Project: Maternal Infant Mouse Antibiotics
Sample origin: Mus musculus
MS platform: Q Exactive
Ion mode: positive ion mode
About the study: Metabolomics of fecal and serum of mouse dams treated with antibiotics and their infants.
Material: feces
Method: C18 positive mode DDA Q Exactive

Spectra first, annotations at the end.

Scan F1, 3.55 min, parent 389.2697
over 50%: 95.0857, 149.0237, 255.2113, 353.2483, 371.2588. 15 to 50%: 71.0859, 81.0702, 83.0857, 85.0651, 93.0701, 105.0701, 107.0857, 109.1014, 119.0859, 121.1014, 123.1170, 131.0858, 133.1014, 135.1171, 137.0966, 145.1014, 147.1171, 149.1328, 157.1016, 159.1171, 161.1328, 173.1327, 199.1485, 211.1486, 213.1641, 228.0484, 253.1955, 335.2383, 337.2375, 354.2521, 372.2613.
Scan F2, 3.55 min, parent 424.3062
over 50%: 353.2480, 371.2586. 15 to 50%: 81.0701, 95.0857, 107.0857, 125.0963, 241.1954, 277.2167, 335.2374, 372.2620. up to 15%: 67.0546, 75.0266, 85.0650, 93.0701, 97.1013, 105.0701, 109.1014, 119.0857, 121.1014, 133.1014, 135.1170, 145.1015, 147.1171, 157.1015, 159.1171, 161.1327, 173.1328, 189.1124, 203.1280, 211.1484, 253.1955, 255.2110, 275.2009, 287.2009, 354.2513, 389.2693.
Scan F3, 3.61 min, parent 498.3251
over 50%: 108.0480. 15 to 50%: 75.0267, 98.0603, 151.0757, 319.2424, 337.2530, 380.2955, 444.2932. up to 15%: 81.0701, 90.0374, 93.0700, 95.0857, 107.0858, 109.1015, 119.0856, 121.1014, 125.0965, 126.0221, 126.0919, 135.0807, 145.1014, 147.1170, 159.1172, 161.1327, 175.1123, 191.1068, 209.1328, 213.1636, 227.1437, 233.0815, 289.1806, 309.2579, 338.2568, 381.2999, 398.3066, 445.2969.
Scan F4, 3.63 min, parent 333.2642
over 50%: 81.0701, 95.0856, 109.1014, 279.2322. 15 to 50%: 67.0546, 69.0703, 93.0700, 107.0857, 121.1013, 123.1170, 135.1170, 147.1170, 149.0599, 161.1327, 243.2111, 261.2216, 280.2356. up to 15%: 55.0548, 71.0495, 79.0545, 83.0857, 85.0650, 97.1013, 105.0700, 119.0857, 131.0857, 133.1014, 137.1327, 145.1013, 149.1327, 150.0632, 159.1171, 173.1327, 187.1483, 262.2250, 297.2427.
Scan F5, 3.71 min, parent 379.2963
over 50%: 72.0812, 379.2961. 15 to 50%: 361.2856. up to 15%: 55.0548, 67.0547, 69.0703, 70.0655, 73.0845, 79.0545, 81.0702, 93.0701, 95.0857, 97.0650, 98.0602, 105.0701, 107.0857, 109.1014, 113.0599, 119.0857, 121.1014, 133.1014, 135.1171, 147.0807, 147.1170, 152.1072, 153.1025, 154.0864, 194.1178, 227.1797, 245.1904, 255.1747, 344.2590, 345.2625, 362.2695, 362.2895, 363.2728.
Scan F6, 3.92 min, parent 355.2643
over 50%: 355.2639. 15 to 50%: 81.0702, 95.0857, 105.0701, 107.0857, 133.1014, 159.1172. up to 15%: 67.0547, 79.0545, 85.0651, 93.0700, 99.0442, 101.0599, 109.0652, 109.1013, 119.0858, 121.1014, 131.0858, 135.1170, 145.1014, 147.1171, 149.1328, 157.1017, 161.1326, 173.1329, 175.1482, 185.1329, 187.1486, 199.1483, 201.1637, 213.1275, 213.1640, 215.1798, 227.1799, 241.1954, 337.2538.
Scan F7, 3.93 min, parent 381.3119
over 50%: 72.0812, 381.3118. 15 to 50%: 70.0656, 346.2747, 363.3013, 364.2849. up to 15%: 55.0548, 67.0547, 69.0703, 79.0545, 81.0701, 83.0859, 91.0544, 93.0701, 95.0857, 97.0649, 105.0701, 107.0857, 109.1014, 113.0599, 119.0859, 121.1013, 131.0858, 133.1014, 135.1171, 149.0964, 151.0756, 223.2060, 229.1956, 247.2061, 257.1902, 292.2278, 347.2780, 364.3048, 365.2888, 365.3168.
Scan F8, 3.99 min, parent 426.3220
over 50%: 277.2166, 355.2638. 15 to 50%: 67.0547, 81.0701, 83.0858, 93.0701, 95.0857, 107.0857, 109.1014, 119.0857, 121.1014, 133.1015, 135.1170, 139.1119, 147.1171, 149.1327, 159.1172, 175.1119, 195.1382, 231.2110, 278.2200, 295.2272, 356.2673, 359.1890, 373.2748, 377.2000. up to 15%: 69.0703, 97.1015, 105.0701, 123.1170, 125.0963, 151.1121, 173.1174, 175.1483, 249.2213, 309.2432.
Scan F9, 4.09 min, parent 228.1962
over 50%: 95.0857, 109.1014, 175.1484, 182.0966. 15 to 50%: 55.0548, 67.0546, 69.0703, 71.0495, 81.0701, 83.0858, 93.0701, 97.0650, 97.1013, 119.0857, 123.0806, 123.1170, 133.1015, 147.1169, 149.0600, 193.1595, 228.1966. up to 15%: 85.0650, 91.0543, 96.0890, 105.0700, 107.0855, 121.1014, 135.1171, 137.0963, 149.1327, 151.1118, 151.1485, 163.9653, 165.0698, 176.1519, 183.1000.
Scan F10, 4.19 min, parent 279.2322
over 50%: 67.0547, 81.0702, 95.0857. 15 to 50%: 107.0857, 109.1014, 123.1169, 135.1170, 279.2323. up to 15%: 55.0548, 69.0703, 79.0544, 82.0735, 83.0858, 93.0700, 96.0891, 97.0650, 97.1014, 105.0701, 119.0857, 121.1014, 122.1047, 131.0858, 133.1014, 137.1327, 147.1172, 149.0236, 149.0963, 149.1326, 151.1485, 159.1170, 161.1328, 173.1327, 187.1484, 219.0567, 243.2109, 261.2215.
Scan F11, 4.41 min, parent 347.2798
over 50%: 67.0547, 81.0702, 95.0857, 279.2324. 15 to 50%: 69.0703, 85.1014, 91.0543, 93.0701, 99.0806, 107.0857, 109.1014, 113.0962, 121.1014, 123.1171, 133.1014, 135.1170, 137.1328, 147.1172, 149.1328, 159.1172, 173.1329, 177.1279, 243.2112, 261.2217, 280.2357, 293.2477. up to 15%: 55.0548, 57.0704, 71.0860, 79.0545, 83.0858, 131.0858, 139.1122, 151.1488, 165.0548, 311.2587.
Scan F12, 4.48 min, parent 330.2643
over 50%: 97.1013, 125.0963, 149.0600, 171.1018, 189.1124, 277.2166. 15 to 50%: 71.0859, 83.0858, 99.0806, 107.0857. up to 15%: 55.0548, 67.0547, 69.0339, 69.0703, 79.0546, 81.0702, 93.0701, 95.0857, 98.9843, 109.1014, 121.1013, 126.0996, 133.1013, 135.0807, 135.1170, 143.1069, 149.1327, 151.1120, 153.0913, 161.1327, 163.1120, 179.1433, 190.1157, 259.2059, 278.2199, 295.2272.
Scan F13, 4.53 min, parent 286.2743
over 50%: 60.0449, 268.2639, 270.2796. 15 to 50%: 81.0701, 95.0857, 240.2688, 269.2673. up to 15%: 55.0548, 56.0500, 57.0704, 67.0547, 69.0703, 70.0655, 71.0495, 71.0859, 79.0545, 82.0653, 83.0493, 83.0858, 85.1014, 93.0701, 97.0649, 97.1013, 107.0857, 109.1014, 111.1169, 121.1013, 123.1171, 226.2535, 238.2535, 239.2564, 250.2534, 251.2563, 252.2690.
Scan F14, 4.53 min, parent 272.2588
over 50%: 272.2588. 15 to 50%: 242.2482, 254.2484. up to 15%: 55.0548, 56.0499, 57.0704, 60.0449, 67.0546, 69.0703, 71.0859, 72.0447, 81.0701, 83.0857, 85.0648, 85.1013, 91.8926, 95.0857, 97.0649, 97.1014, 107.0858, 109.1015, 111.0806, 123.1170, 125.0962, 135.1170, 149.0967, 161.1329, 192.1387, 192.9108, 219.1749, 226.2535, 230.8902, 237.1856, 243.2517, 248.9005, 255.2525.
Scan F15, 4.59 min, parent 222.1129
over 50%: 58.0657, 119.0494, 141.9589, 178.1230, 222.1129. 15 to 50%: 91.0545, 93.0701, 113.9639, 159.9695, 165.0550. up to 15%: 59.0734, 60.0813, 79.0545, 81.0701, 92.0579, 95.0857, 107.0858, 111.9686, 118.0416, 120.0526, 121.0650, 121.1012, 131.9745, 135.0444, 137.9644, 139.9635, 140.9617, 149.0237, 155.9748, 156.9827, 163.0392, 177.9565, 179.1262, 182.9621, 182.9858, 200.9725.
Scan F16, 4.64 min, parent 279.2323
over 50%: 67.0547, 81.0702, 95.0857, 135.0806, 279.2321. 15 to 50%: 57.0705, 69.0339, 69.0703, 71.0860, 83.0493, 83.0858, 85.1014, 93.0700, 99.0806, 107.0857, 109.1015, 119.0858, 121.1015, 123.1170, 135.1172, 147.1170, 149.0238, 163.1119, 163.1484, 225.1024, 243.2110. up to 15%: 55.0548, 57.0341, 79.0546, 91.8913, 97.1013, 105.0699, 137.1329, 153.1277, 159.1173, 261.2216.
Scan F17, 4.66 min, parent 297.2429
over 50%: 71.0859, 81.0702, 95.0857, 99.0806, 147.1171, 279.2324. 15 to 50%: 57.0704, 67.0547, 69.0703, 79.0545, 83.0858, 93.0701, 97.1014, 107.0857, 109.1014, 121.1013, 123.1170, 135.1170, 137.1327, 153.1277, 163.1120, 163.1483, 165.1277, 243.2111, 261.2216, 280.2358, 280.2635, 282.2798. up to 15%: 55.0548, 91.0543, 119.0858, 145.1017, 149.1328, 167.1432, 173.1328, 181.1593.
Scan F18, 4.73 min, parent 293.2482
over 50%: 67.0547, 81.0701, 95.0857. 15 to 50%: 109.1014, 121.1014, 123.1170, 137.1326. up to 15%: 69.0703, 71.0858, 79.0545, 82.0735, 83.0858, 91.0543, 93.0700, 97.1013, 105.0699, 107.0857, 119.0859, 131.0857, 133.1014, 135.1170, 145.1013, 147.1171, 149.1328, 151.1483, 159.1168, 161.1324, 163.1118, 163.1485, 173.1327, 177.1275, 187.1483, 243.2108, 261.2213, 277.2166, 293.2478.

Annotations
F1 (389.2697): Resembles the [M+H]+ spectrum of Alfaxalone (CC(=O)C1CCC2C3CCC4CC(O)CCC4(C)C3C(=O)CC12C, m/z 333.2424); the precursor differs by +C3H4O. So [M+H]+ of C24H36O4. The formula is firmer than the structure.
Annotated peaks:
81.0702 C6H9+
83.0857 C6H11+
85.0651 C5H9O+
93.0701 C7H9+
95.0857 C7H11+
105.0701 C8H9+
107.0857 C8H11+
109.1014 C8H13+
119.0859 C9H11+
131.0858 C10H11+
133.1014 C10H13+
135.1171 C10H15+
137.0966 C9H13O+
145.1014 C11H13+
147.1171 C11H15+
149.1328 C11H17+
157.1016 C12H13+
159.1171 C12H15+
173.1327 C13H17+
199.1485 C15H19+
211.1486 C16H19+
213.1641 C16H21+
255.2113 C19H27+
335.2383 C24H31O+ loss of 3 H2O
353.2483 C24H33O2+ loss of 2 H2O
371.2588 C24H35O3+ loss of H2O
F2 (424.3062): Likely formula C24H38O5 ([M+NH4]+, ion C24H42NO5+). Class: Steroids and steroid derivatives.
Annotated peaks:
67.0546 C5H7+
81.0701 C6H9+
85.0650 C5H9O+
93.0701 C7H9+
95.0857 C7H11+
97.1013 C7H13+
105.0701 C8H9+
107.0857 C8H11+
109.1014 C8H13+
119.0857 C9H11+
125.0963 C8H13O+
133.1014 C10H13+
135.1170 C10H15+
145.1015 C11H13+
147.1171 C11H15+
157.1015 C12H13+
159.1171 C12H15+
161.1327 C12H17+
173.1328 C13H17+
189.1124 C9H17O4+
203.1280 C10H19O4+
211.1484 C16H19+
275.2009 C18H27O2+
277.2167 C18H29O2+
335.2374 C24H31O+ loss of H11NO4
353.2480 C24H33O2+ loss of H9NO3
371.2586 C24H35O3+ loss of 2 H2O + NH3
389.2693 C24H37O4+ loss of H2O + NH3
F3 (498.3251): Composition C27H48NO5S+; not identified further. Class: Steroids and steroid derivatives.
Annotated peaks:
75.0267 C3H7S+
81.0701 C6H9+
90.0374 C3H8NS+
93.0700 C7H9+
95.0857 C7H11+
98.0603 C5H8NO+
107.0858 C8H11+
108.0480 C3H10NOS+
109.1015 C8H13+
119.0856 C9H11+
125.0965 C8H13O+
126.0221 C2H8NO3S+
126.0919 C7H12NO+
135.0807 C9H11O+
145.1014 C11H13+
147.1170 C11H15+
151.0757 C9H11O2+
159.1172 C12H15+
161.1327 C12H17+
175.1123 C12H15O+
191.1068 C12H15O2+
209.1328 C16H17+
213.1636 C16H21+
227.1437 C16H19O+
233.0815 C13H13O4+
289.1806 C18H25O3+
319.2424 C24H31+
337.2530 C24H33O+
380.2955 C26H38NO+
398.3066 C26H40NO2+
444.2932 C27H42NO2S+ loss of 3 H2O
F4 (333.2642): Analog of 13,14-dihydro Prostaglandin F1-alpha (CCCCCC(O)CCC1C(O)CC(O)C1CCCCCCC(=O)O); mass difference -26.0157, -C2H2. So [M+H]+ of C18H36O5. Probably C2H2 fewer; the site is not known. The formula is firmer than the structure.
Annotated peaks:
55.0548 C4H7+
67.0546 C5H7+
69.0703 C5H9+
79.0545 C6H7+
81.0701 C6H9+
83.0857 C6H11+
93.0700 C7H9+
95.0856 C7H11+
97.1013 C7H13+
105.0700 C8H9+
107.0857 C8H11+
109.1014 C8H13+
119.0857 C9H11+
123.1170 C9H15+
131.0857 C10H11+
133.1014 C10H13+
135.1170 C10H15+
137.1327 C10H17+
145.1013 C11H13+
147.1170 C11H15+
149.1327 C11H17+
159.1171 C12H15+
161.1327 C12H17+
173.1327 C13H17+
243.2111 C18H27+ loss of H10O5
261.2216 C18H29O+ loss of H8O4
279.2322 C18H31O2+ loss of 3 H2O
297.2427 C18H33O3+ loss of 2 H2O
F5 (379.2963): Likely formula C22H38N2O3 ([M+H]+, ion C22H39N2O3+).
Annotated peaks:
67.0547 C5H7+
69.0703 C5H9+
70.0655 C4H8N+
72.0812 C4H10N+
81.0702 C6H9+
93.0701 C7H9+
95.0857 C7H11+
97.0650 C6H9O+
98.0602 C5H8NO+
107.0857 C8H11+
109.1014 C8H13+
113.0599 C6H9O2+
119.0857 C9H11+
133.1014 C10H13+
147.0807 C10H11O+
147.1170 C11H15+
152.1072 C9H14NO+
194.1178 C11H16NO2+
245.1904 C17H25O+
344.2590 C22H34NO2+ loss of H2O + NH3
361.2856 C22H37N2O2+ loss of H2O
362.2695 C22H36NO3+ loss of NH3
379.2961 precursor
F6 (355.2643): Composition C24H35O2+; not identified further. Class: Steroids and steroid derivatives.
Annotated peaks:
67.0547 C5H7+
79.0545 C6H7+
81.0702 C6H9+
85.0651 C5H9O+
93.0700 C7H9+
95.0857 C7H11+
99.0442 C5H7O2+
101.0599 C5H9O2+
105.0701 C8H9+
107.0857 C8H11+
109.0652 C7H9O+
109.1013 C8H13+
119.0858 C9H11+
131.0858 C10H11+
133.1014 C10H13+
135.1170 C10H15+
145.1014 C11H13+
147.1171 C11H15+
149.1328 C11H17+
157.1017 C12H13+
159.1172 C12H15+
161.1326 C12H17+
173.1329 C13H17+
175.1482 C13H19+
185.1329 C14H17+
187.1486 C14H19+
199.1483 C15H19+
201.1637 C15H21+
213.1275 C15H17O+
213.1640 C16H21+
215.1798 C16H23+
227.1799 C17H23+
241.1954 C18H25+
337.2538 C24H33O+ loss of H2O
355.2639 precursor
F7 (381.3119): Likely formula C22H40N2O3 ([M+H]+, ion C22H41N2O3+).
Candidates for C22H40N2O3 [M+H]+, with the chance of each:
CCCCCC(O)C=CC1CCC(=O)C1CCCCC(=O)NCCCCN (in silico) (0.10)
other (0.90)
Annotated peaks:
55.0548 C4H7+
67.0547 C5H7+
69.0703 C5H9+
70.0656 C4H8N+
72.0812 C4H10N+
79.0545 C6H7+
81.0701 C6H9+
83.0859 C6H11+
91.0544 C7H7+
93.0701 C7H9+
95.0857 C7H11+
97.0649 C6H9O+
105.0701 C8H9+
107.0857 C8H11+
109.1014 C8H13+
113.0599 C6H9O2+
119.0859 C9H11+
131.0858 C10H11+
133.1014 C10H13+
135.1171 C10H15+
149.0964 C10H13O+
151.0756 C9H11O2+
223.2060 C15H27O+
247.2061 C17H27O+
292.2278 C18H30NO2+ loss of C4H11NO
346.2747 C22H36NO2+ loss of H2O + NH3
363.3013 C22H39N2O2+ loss of H2O
364.2849 C22H38NO3+ loss of NH3
381.3118 precursor
F8 (426.3220): Likely formula C24H40O5 ([M+NH4]+, ion C24H44NO5+).
Annotated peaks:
67.0547 C5H7+
69.0703 C5H9+
81.0701 C6H9+
83.0858 C6H11+
93.0701 C7H9+
95.0857 C7H11+
97.1015 C7H13+
105.0701 C8H9+
107.0857 C8H11+
109.1014 C8H13+
119.0857 C9H11+
123.1170 C9H15+
125.0963 C8H13O+
133.1015 C10H13+
135.1170 C10H15+
139.1119 C9H15O+
147.1171 C11H15+
149.1327 C11H17+
151.1121 C10H15O+
159.1172 C12H15+
173.1174 C9H17O3+
175.1119 C12H15O+
175.1483 C13H19+
195.1382 C12H19O2+
231.2110 C17H27+
249.2213 C17H29O+
277.2166 C18H29O2+
295.2272 C18H31O3+
309.2432 C19H33O3+
355.2638 C24H35O2+ loss of H9NO3
373.2748 C24H37O3+ loss of 2 H2O + NH3
F9 (228.1962): Composition C13H26NO2+; not identified further. Class: Fatty Acyls. Estimated probability 1.00.
Annotated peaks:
55.0548 C4H7+
67.0546 C5H7+
69.0703 C5H9+
71.0495 C4H7O+
81.0701 C6H9+
83.0858 C6H11+
85.0650 C5H9O+
91.0543 C7H7+
93.0701 C7H9+
95.0857 C7H11+
97.0650 C6H9O+
97.1013 C7H13+
105.0700 C8H9+
107.0855 C8H11+
109.1014 C8H13+
119.0857 C9H11+
123.0806 C8H11O+
123.1170 C9H15+
133.1015 C10H13+ loss of C3H13NO2
135.1171 C10H15+ loss of C3H11NO2
147.1169 C11H15+ loss of C2H11NO2
149.1327 C11H17+ loss of C2H9NO2
151.1118 C10H15O+ loss of C3H11NO
151.1485 C11H19+ loss of C2H7NO2
175.1484 C13H19+ loss of 2 H2O + NH3
193.1595 C13H21O+ loss of H2O + NH3
228.1966 precursor
F10 (279.2322): Composition C18H31O2+; not identified further.
Annotated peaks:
55.0548 C4H7+
67.0547 C5H7+
69.0703 C5H9+
79.0544 C6H7+
81.0702 C6H9+
83.0858 C6H11+
93.0700 C7H9+
95.0857 C7H11+
97.0650 C6H9O+
97.1014 C7H13+
105.0701 C8H9+
107.0857 C8H11+
109.1014 C8H13+
119.0857 C9H11+
123.1169 C9H15+
131.0858 C10H11+
133.1014 C10H13+
135.1170 C10H15+
137.1327 C10H17+
147.1172 C11H15+
149.0963 C10H13O+
149.1326 C11H17+
151.1485 C11H19+
161.1328 C12H17+
243.2109 C18H27+ loss of 2 H2O
261.2215 C18H29O+ loss of H2O
279.2323 precursor
F11 (347.2798): Likely formula C19H38O5 ([M+H]+, ion C19H39O5+).
Candidates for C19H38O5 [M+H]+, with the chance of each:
methyl (9S,12S,13S)-9,12,13-trihydroxyoctadecanoate, CCCCCC(O)C(O)CCC(O)CCCCCCCC(=O)OC (0.30)
methyl 9,10,13-trihydroxyoctadecanoate, CCCCCC(O)CCC(O)C(O)CCCCCCCC(=O)OC (0.05)
methyl 9,10,12-trihydroxyoctadecanoate, CCCCCCC(O)CC(O)C(O)CCCCCCCC(=O)OC (0.03)
CCCCCC(O)C(O)CC(O)CCCCCCCCC(=O)OC (in silico) (0.03)
other (0.59)
Annotated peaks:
55.0548 C4H7+
57.0704 C4H9+
67.0547 C5H7+
69.0703 C5H9+
71.0860 C5H11+
79.0545 C6H7+
81.0702 C6H9+
83.0858 C6H11+
85.1014 C6H13+
91.0543 C7H7+
93.0701 C7H9+
95.0857 C7H11+
99.0806 C6H11O+
107.0857 C8H11+
109.1014 C8H13+
113.0962 C7H13O+
123.1171 C9H15+
131.0858 C10H11+
133.1014 C10H13+
135.1170 C10H15+
137.1328 C10H17+
139.1122 C9H15O+
147.1172 C11H15+
149.1328 C11H17+
151.1488 C11H19+
159.1172 C12H15+
173.1329 C13H17+
177.1279 C12H17O+
243.2112 C18H27+
261.2217 C18H29O+ loss of CH10O4
279.2324 C18H31O2+ loss of CH8O3
293.2477 C19H33O2+ loss of 3 H2O
311.2587 C19H35O3+ loss of 2 H2O
F12 (330.2643): Composition C18H36NO4+; not identified further.
Annotated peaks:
55.0548 C4H7+
67.0547 C5H7+
69.0339 C4H5O+
69.0703 C5H9+
71.0859 C5H11+
79.0546 C6H7+
81.0702 C6H9+
83.0858 C6H11+
93.0701 C7H9+
95.0857 C7H11+
97.1013 C7H13+
99.0806 C6H11O+
107.0857 C8H11+
109.1014 C8H13+
125.0963 C8H13O+
133.1013 C10H13+
135.0807 C9H11O+
135.1170 C10H15+
143.1069 C8H15O2+
149.0600 C9H9O2+
149.1327 C11H17+
151.1120 C10H15O+
153.0913 C9H13O2+
161.1327 C12H17+
163.1120 C11H15O+
171.1018 C9H15O3+
179.1433 C12H19O+
189.1124 C9H17O4+
259.2059 C18H27O+ loss of H9NO3
277.2166 C18H29O2+ loss of 2 H2O + NH3
295.2272 C18H31O3+ loss of H2O + NH3
F13 (286.2743): Likely formula C17H35NO2 ([M+H]+, ion C17H36NO2+). Estimated probability 0.79.
Annotated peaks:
55.0548 C4H7+
56.0500 C3H6N+
57.0704 C4H9+
60.0449 C2H6NO+
67.0547 C5H7+
69.0703 C5H9+
79.0545 C6H7+
81.0701 C6H9+
83.0858 C6H11+
93.0701 C7H9+
95.0857 C7H11+
97.1013 C7H13+
109.1014 C8H13+
123.1171 C9H15+
238.2535 C16H32N+ loss of CH4O2
240.2688 C16H34N+ loss of CH2O2
250.2534 C17H32N+ loss of 2 H2O
268.2639 C17H34NO+ loss of H2O
F14 (272.2588): Composition C16H34NO2+; not identified further.
Annotated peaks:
55.0548 C4H7+
56.0499 C3H6N+
57.0704 C4H9+
60.0449 C2H6NO+
67.0546 C5H7+
69.0703 C5H9+
71.0859 C5H11+
72.0447 C3H6NO+
81.0701 C6H9+
83.0857 C6H11+
85.0648 C5H9O+
85.1013 C6H13+
95.0857 C7H11+
97.0649 C6H9O+
97.1014 C7H13+
107.0858 C8H11+
109.1015 C8H13+
111.0806 C7H11O+
123.1170 C9H15+
125.0962 C8H13O+
135.1170 C10H15+
226.2535 C15H32N+ loss of CH2O2
242.2482 C15H32NO+ loss of CH2O
254.2484 C16H32NO+ loss of H2O
272.2588 precursor
F15 (222.1129): Composition C12H16NO3+; not identified further.
Annotated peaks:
58.0657 C3H8N+
60.0813 C3H10N+
79.0545 C6H7+
81.0701 C6H9+
91.0545 C7H7+
93.0701 C7H9+
95.0857 C7H11+
107.0858 C8H11+
119.0494 C8H7O+
121.0650 C8H9O+
135.0444 C8H7O2+ loss of C4H9NO
149.0237 C8H5O3+ loss of C4H11N
163.0392 C9H7O3+ loss of C3H9N
165.0550 C9H9O3+ loss of C3H7N
178.1230 C11H16NO+ loss of CO2
222.1129 precursor
F16 (279.2323): Composition C18H31O2+; not identified further. Class: Fatty Acyls.
Annotated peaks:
55.0548 C4H7+
57.0341 C3H5O+
57.0705 C4H9+
67.0547 C5H7+
69.0339 C4H5O+
69.0703 C5H9+
71.0860 C5H11+
79.0546 C6H7+
81.0702 C6H9+
83.0493 C5H7O+
83.0858 C6H11+
85.1014 C6H13+
93.0700 C7H9+
95.0857 C7H11+
97.1013 C7H13+
99.0806 C6H11O+
105.0699 C8H9+
107.0857 C8H11+
109.1015 C8H13+
119.0858 C9H11+
123.1170 C9H15+
135.0806 C9H11O+
135.1172 C10H15+
137.1329 C10H17+
147.1170 C11H15+
153.1277 C10H17O+
163.1119 C11H15O+
163.1484 C12H19+
243.2110 C18H27+ loss of 2 H2O
261.2216 C18H29O+ loss of H2O
279.2321 precursor
F17 (297.2429): Composition C18H33O3+; not identified further.
Annotated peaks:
55.0548 C4H7+
57.0704 C4H9+
67.0547 C5H7+
69.0703 C5H9+
71.0859 C5H11+
79.0545 C6H7+
81.0702 C6H9+
83.0858 C6H11+
91.0543 C7H7+
93.0701 C7H9+
95.0857 C7H11+
97.1014 C7H13+
99.0806 C6H11O+
107.0857 C8H11+
109.1014 C8H13+
119.0858 C9H11+
123.1170 C9H15+
135.1170 C10H15+
137.1327 C10H17+
145.1017 C11H13+
147.1171 C11H15+
149.1328 C11H17+
153.1277 C10H17O+
163.1120 C11H15O+
163.1483 C12H19+
165.1277 C11H17O+
167.1432 C11H19O+
181.1593 C12H21O+
243.2111 C18H27+ loss of 3 H2O
261.2216 C18H29O+ loss of 2 H2O
279.2324 C18H31O2+ loss of H2O
F18 (293.2482): Composition C19H33O2+; not identified further. Class: Fatty Acyls. Estimated probability 1.00.
Annotated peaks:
67.0547 C5H7+
69.0703 C5H9+
71.0858 C5H11+
79.0545 C6H7+
81.0701 C6H9+
83.0858 C6H11+
91.0543 C7H7+
93.0700 C7H9+
95.0857 C7H11+
97.1013 C7H13+
105.0699 C8H9+
107.0857 C8H11+
109.1014 C8H13+
119.0859 C9H11+
123.1170 C9H15+
131.0857 C10H11+
133.1014 C10H13+
135.1170 C10H15+
137.1326 C10H17+
145.1013 C11H13+
147.1171 C11H15+
149.1328 C11H17+
151.1483 C11H19+
159.1168 C12H15+
161.1324 C12H17+
163.1118 C11H15O+
163.1485 C12H19+
177.1275 C12H17O+
243.2108 C18H27+ loss of CH6O2
261.2213 C18H29O+ loss of CH4O
277.2166 C18H29O2+ loss of CH4
293.2478 precursor
